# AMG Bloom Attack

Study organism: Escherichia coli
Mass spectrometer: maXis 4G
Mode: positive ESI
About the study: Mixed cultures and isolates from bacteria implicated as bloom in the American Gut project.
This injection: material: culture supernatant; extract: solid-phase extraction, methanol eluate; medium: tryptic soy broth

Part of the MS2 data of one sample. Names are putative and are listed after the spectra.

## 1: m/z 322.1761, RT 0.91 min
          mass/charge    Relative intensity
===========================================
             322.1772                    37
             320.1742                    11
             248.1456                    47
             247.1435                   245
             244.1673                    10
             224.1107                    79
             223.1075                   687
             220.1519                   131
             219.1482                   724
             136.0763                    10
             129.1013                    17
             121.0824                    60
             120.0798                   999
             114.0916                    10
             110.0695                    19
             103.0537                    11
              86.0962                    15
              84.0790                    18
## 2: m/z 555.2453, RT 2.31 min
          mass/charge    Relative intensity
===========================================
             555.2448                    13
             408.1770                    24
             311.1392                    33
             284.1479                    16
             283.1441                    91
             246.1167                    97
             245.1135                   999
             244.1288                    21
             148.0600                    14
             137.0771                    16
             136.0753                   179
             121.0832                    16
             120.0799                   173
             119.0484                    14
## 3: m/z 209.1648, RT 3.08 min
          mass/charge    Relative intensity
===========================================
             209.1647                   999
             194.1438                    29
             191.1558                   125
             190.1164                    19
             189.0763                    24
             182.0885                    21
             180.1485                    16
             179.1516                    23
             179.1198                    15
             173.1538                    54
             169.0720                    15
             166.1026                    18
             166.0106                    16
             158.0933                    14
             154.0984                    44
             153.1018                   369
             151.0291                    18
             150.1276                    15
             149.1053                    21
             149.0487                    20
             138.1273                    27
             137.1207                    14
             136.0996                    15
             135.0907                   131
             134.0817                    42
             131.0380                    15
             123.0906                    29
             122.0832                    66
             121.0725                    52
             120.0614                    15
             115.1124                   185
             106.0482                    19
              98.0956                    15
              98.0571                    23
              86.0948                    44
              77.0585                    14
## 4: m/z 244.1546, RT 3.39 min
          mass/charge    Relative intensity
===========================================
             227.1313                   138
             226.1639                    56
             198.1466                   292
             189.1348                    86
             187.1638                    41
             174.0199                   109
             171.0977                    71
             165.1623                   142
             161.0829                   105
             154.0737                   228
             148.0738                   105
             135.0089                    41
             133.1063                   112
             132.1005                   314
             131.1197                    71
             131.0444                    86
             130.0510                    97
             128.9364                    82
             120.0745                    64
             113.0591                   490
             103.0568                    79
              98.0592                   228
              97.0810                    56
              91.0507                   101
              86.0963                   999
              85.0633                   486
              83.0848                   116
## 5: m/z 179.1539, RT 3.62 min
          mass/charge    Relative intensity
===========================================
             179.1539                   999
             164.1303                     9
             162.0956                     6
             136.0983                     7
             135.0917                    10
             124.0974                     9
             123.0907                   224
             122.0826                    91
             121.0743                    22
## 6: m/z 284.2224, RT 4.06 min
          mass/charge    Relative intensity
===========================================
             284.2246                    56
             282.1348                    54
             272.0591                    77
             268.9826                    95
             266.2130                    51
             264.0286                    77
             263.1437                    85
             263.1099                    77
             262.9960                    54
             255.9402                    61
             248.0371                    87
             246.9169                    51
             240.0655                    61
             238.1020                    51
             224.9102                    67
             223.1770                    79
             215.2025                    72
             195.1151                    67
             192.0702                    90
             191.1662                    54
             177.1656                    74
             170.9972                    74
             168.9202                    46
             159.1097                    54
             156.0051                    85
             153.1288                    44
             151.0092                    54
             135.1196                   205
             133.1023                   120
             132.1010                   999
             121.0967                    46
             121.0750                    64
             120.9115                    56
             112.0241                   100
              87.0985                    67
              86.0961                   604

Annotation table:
1 (322.1761): The ion is C16H24N3O4+. May be an in-source fragment.
Peak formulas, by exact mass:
- 120.0798 C8H10N+
- 219.1482 C13H19N2O+
- 247.1435 C14H19N2O2+ (loss of C2H5NO2)
2 (555.2453): Ion C28H35N4O8+, likely [M+H]+ of C28H34N4O8; structure open.
Peak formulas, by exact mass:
- 120.0799 C8H10N+
- 136.0753 C8H10NO+
- 245.1135 C13H15N3O2+•
- 555.2448 precursor
Ranked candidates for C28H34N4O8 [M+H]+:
- NC(Cc1ccccc1)C(=O)NC(Cc1ccc(O)cc1)C(=O)N1CCCC1C(=O)NC(CCC(=O)O)C(=O)O (in silico): 0.20
- NC(Cc1ccc(O)cc1)C(=O)NC(Cc1ccccc1)C(=O)N1CCCC1C(=O)NC(CCC(=O)O)C(=O)O (in silico): 0.03
- none of these: 0.77
3 (209.1648): The ion is C12H21N2O+. Estimated probability 0.99.
Peak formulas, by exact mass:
- 122.0832 C7H10N2+•
- 123.0906 C7H11N2+ (loss of C5H10O)
- 135.0907 C8H11N2+ (loss of C4H10O)
- 138.1273 C9H16N+ (loss of C3H5NO)
- 153.1018 C8H13N2O+ (loss of C4H8)
- 209.1647 precursor
4 (244.1546): The ion is C12H22NO4+. Class: Carboxylic acids and derivatives. Estimated probability 0.96.
Peak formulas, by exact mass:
- 83.0848 C6H11+
- 85.0633 C5H9O+
- 86.0963 C5H12N+
- 98.0592 C5H8NO+
- 113.0591 C6H9O2+
- 132.1005 C6H14NO2+
- 148.0738 C9H10NO+ (loss of C3H12O3)
- 161.0829 C10H11NO+•
- 198.1466 C11H20NO2+ (loss of CH2O2)
5 (179.1539): Ion C11H19N2+, likely [M+H]+ of C11H18N2; structure open. Estimated probability 0.99.
Peak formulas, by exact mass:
- 121.0743 C7H9N2+ (loss of C4H10)
- 122.0826 C7H10N2+•
- 123.0907 C7H11N2+ (loss of C4H8)
- 135.0917 C8H11N2+ (loss of C3H8)
- 179.1539 precursor
Ranked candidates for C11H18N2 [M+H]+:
- Cc1cnc(C)c(CCC(C)C)n1: 0.48
- 3,5-dimethyl-2-(3-methylbutyl)pyrazine, Cc1cnc(CCC(C)C)c(C)n1: 0.12
- 5-Isopentyl-2,3-dimethylpyrazine, Cc1ncc(CCC(C)C)nc1C: 0.04
- none of these: 0.36
6 (284.2224): Ion C16H30NO3+, likely [M+H]+ of C16H29NO3; structure open.
Peak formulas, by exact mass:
- 86.0961 C5H12N+
- 132.1010 C6H14NO2+
